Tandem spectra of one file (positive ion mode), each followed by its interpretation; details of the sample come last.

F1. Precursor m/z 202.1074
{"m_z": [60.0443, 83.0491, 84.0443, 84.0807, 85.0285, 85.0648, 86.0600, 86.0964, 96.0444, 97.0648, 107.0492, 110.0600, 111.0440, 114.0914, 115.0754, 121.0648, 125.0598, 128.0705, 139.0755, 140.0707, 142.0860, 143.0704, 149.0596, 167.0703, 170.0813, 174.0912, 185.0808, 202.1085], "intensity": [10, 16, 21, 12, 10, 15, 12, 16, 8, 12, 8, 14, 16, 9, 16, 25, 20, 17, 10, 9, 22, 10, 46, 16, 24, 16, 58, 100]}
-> The ion is C9H16NO4+. tR 150 s.
Peak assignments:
  m/z 202.1085 C9H16NO4+ precursor
  m/z 185.0808 C9H13O4+
  m/z 170.0813 C8H12NO3+
  m/z 167.0703 C9H11O3+
  m/z 149.0596 C9H9O2+
  m/z 143.0704 C7H11O3+
  m/z 142.0860 C7H12NO2+
  m/z 140.0707 C7H10NO2+
  m/z 139.0755 C8H11O2+
  m/z 128.0705 C6H10NO2+
  m/z 125.0598 C7H9O2+
  m/z 121.0648 C8H9O+
  m/z 115.0754 C6H11O2+
  m/z 114.0914 C6H12NO+
  m/z 111.0440 C6H7O2+
  m/z 110.0600 C6H8NO+
  m/z 107.0492 C7H7O+
  m/z 97.0648 C6H9O+
  m/z 96.0444 C5H6NO+
  m/z 86.0964 C5H12N+
  m/z 86.0600 C4H8NO+
  m/z 85.0648 C5H9O+
  m/z 85.0285 C4H5O2+
  m/z 84.0807 C5H10N+
  m/z 84.0443 C4H6NO+
  m/z 83.0491 C5H7O+
  m/z 60.0443 C2H6NO+

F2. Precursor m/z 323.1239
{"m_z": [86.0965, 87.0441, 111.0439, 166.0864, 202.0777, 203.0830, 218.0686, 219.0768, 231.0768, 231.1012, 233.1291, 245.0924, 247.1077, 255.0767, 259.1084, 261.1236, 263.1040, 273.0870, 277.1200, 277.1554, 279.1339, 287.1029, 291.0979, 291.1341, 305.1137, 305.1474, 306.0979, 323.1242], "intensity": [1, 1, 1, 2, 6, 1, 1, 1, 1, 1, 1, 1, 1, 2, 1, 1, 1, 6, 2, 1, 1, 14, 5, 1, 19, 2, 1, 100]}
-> Likely formula C15H18N2O6 ([M+H]+, ion C15H19N2O6+). tR 153 s.
Peak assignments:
  m/z 323.1242 C15H19N2O6+ precursor
  m/z 306.0979 C15H16NO6+
  m/z 305.1137 C15H17N2O5+
  m/z 291.0979 C14H15N2O5+
  m/z 287.1029 C15H15N2O4+
  m/z 279.1339 C14H19N2O4+
  m/z 273.0870 C14H13N2O4+
  m/z 259.1084 C14H15N2O3+
  m/z 255.0767 C14H11N2O3+
  m/z 245.0924 C13H13N2O3+
  m/z 231.0768 C12H11N2O3+
  m/z 166.0864 C9H12NO2+

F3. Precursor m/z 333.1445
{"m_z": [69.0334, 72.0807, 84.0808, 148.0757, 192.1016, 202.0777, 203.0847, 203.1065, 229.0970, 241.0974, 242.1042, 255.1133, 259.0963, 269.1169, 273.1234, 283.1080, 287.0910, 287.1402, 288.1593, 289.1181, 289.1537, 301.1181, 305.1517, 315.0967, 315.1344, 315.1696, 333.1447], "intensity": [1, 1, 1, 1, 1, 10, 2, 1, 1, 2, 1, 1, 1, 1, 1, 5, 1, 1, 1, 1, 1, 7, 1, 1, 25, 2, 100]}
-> Tentative composition C17H21N2O5+. tR 154 s.
Peak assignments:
  m/z 333.1447 C17H21N2O5+ precursor
  m/z 315.1344 C17H19N2O4+
  m/z 301.1181 C16H17N2O4+
  m/z 287.0910 C16H15O5+
  m/z 283.1080 C16H15N2O3+
  m/z 273.1234 C15H17N2O3+
  m/z 241.0974 C14H13N2O2+
  m/z 229.0970 C13H13N2O2+
  m/z 72.0807 C4H10N+

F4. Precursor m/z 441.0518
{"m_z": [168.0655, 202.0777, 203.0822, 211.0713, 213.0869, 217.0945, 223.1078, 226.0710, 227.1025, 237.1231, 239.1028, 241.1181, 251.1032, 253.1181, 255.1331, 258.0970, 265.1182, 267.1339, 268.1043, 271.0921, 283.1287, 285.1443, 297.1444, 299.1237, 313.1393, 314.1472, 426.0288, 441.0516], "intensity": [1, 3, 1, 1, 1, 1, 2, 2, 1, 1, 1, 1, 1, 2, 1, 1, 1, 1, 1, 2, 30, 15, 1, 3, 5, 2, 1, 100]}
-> Unknown. tR 155 s.

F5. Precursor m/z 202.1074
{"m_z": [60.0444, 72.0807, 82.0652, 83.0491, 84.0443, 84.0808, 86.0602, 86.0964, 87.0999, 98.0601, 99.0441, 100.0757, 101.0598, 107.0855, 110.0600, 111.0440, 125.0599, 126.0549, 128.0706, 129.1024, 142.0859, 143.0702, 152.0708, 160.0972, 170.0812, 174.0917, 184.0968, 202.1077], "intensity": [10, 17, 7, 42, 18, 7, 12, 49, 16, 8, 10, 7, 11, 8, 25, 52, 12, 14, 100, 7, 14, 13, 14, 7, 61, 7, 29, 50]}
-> The ion is C9H16NO4+. tR 137 s.
Peak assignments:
  m/z 202.1077 C9H16NO4+ precursor
  m/z 184.0968 C9H14NO3+
  m/z 170.0812 C8H12NO3+
  m/z 160.0972 C7H14NO3+
  m/z 152.0708 C8H10NO2+
  m/z 143.0702 C7H11O3+
  m/z 142.0859 C7H12NO2+
  m/z 128.0706 C6H10NO2+
  m/z 126.0549 C6H8NO2+
  m/z 125.0599 C7H9O2+
  m/z 111.0440 C6H7O2+
  m/z 110.0600 C6H8NO+
  m/z 107.0855 C8H11+
  m/z 101.0598 C5H9O2+
  m/z 100.0757 C5H10NO+
  m/z 99.0441 C5H7O2+
  m/z 98.0601 C5H8NO+
  m/z 86.0964 C5H12N+
  m/z 86.0602 C4H8NO+
  m/z 84.0808 C5H10N+
  m/z 84.0443 C4H6NO+
  m/z 83.0491 C5H7O+
  m/z 82.0652 C5H8N+
  m/z 72.0807 C4H10N+
  m/z 60.0444 C2H6NO+

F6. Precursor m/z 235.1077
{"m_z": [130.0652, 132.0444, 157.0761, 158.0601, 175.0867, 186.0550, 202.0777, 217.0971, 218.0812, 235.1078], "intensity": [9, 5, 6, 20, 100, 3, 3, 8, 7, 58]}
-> The ion is C12H15N2O3+. tR 164 s.
Peak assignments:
  m/z 235.1078 C12H15N2O3+ precursor
  m/z 218.0812 C12H12NO3+
  m/z 217.0971 C12H13N2O2+
  m/z 175.0867 C10H11N2O+
  m/z 158.0601 C10H8NO+
  m/z 157.0761 C10H9N2+
  m/z 132.0444 C8H6NO+
  m/z 130.0652 C9H8N+

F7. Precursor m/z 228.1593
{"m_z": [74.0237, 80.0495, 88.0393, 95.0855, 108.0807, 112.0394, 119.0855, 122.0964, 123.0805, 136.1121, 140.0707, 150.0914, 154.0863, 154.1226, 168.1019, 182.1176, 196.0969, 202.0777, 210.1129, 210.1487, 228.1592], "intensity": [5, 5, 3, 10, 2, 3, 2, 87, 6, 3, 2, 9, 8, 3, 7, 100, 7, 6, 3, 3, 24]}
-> Likely formula C12H21NO3 ([M+H]+, ion C12H22NO3+). tR 168 s.
Peak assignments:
  m/z 228.1592 C12H22NO3+ precursor
  m/z 182.1176 C10H16NO2+
  m/z 168.1019 C9H14NO2+
  m/z 154.0863 C8H12NO2+
  m/z 150.0914 C9H12NO+
  m/z 123.0805 C8H11O+
  m/z 122.0964 C8H12N+
  m/z 95.0855 C7H11+
  m/z 80.0495 C5H6N+
  m/z 74.0237 C2H4NO2+

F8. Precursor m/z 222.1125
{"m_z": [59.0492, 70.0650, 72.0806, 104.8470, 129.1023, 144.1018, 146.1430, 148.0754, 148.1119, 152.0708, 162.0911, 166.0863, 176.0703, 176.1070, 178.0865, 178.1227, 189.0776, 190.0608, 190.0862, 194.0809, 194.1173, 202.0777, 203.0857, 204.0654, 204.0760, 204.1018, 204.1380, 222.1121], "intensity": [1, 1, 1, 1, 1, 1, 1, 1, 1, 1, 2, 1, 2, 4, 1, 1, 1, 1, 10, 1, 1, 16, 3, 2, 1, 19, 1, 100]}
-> The ion is C12H16NO3+. tR 160 s.
Peak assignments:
  m/z 222.1121 C12H16NO3+ precursor
  m/z 204.1018 C12H14NO2+
  m/z 194.1173 C11H16NO2+
  m/z 194.0809 C10H12NO3+
  m/z 190.0862 C11H12NO2+
  m/z 178.1227 C11H16NO+
  m/z 176.1070 C11H14NO+
  m/z 176.0703 C10H10NO2+
  m/z 166.0863 C9H12NO2+
  m/z 162.0911 C10H12NO+
  m/z 148.0754 C9H10NO+

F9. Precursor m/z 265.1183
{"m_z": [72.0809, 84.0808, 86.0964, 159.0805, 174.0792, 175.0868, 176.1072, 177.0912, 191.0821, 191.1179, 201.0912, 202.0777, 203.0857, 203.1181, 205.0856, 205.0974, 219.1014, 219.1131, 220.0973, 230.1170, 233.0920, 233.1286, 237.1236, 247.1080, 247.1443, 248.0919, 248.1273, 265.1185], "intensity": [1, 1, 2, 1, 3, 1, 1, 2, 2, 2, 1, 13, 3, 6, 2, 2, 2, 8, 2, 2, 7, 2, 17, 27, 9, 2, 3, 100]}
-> The ion is C13H17N2O4+. May be an in-source fragment. tR 164 s.
Peak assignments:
  m/z 265.1185 C13H17N2O4+ precursor
  m/z 248.0919 C13H14NO4+
  m/z 247.1080 C13H15N2O3+
  m/z 237.1236 C12H17N2O3+
  m/z 233.0920 C12H13N2O3+
  m/z 220.0973 C12H14NO3+
  m/z 219.1131 C12H15N2O2+
  m/z 205.0974 C11H13N2O2+
  m/z 205.0856 C12H13O3+
  m/z 203.1181 C12H15N2O+
  m/z 191.1179 C11H15N2O+
  m/z 191.0821 C10H11N2O2+
  m/z 177.0912 C11H13O2+
  m/z 176.1072 C11H14NO+
  m/z 175.0868 C10H11N2O+
  m/z 159.0805 C11H11O+
  m/z 86.0964 C5H12N+
  m/z 84.0808 C5H10N+
  m/z 72.0809 C4H10N+

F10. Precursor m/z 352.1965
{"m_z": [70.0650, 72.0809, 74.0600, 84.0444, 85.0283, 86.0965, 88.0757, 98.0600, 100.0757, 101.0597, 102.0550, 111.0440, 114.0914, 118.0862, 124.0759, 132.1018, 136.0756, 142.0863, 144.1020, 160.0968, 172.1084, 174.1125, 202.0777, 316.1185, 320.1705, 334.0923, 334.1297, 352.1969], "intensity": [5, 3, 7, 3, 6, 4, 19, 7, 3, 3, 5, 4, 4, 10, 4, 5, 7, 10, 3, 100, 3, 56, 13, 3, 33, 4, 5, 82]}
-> Likely formula C15H29NO8 ([M+H]+, ion C15H30NO8+). Likely class: Organooxygen compounds. tR 139 s.
Peak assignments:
  m/z 352.1969 C15H30NO8+ precursor
  m/z 320.1705 C14H26NO7+
  m/z 174.1125 C8H16NO3+
  m/z 160.0968 C7H14NO3+
  m/z 142.0863 C7H12NO2+
  m/z 136.0756 C8H10NO+
  m/z 132.1018 C6H14NO2+
  m/z 118.0862 C5H12NO2+
  m/z 111.0440 C6H7O2+
  m/z 102.0550 C4H8NO2+
  m/z 98.0600 C5H8NO+
  m/z 88.0757 C4H10NO+
  m/z 85.0283 C4H5O2+
  m/z 74.0600 C3H8NO+
  m/z 70.0650 C4H8N+

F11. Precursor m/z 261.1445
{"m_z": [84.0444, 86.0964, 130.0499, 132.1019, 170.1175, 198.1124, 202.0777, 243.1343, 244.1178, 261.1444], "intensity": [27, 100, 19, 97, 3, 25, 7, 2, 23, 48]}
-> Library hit: gamma-Glutamylleucine; C11H20N2O5; [M+H]+; CC(C)CC(NC(=O)CCC(N)C(=O)O)C(=O)O. A positional isomer or stereoisomer could give the same spectrum. (Carboxylic acids and derivatives). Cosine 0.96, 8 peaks. tR 152 s.
Peak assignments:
  m/z 261.1444 C11H21N2O5+ precursor
  m/z 244.1178 C11H18NO5+
  m/z 243.1343 C11H19N2O4+
  m/z 198.1124 C10H16NO3+
  m/z 170.1175 C9H16NO2+
  m/z 132.1019 C6H14NO2+
  m/z 130.0499 C5H8NO3+
  m/z 86.0964 C5H12N+
  m/z 84.0444 C4H6NO+

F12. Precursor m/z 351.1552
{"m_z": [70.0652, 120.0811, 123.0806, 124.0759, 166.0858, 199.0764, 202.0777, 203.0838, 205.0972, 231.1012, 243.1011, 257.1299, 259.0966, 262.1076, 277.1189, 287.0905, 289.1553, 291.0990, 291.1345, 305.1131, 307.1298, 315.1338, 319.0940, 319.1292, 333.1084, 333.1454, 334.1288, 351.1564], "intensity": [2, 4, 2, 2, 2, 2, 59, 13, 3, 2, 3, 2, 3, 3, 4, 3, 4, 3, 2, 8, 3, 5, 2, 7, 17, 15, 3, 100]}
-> Tentative composition C17H23N2O6+. Another ion of the same compound would help confirm this. tR 140 s.
Peak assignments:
  m/z 351.1564 C17H23N2O6+ precursor
  m/z 334.1288 C17H20NO6+
  m/z 333.1454 C17H21N2O5+
  m/z 319.1292 C16H19N2O5+
  m/z 315.1338 C17H19N2O4+
  m/z 305.1131 C15H17N2O5+
  m/z 291.1345 C15H19N2O4+
  m/z 289.1553 C16H21N2O3+
  m/z 287.0905 C16H15O5+
  m/z 277.1189 C14H17N2O4+
  m/z 262.1076 C14H16NO4+
  m/z 259.0966 C15H15O4+
  m/z 243.1011 C15H15O3+
  m/z 205.0972 C11H13N2O2+
  m/z 123.0806 C8H11O+
  m/z 120.0811 C8H10N+

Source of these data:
Listed for the study as a whole: Synechococcus, environmental samples
Acquired on: Orbitrap Exploris 480
Preparation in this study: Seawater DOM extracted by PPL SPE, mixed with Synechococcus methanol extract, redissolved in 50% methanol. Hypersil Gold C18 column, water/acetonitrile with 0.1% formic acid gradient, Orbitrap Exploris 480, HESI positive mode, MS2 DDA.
Material: DOM extract with medium algal extract (15 ug)
Method: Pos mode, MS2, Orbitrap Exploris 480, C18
Data set: DOM Interlab Ring Trial LCMS - Lab 26
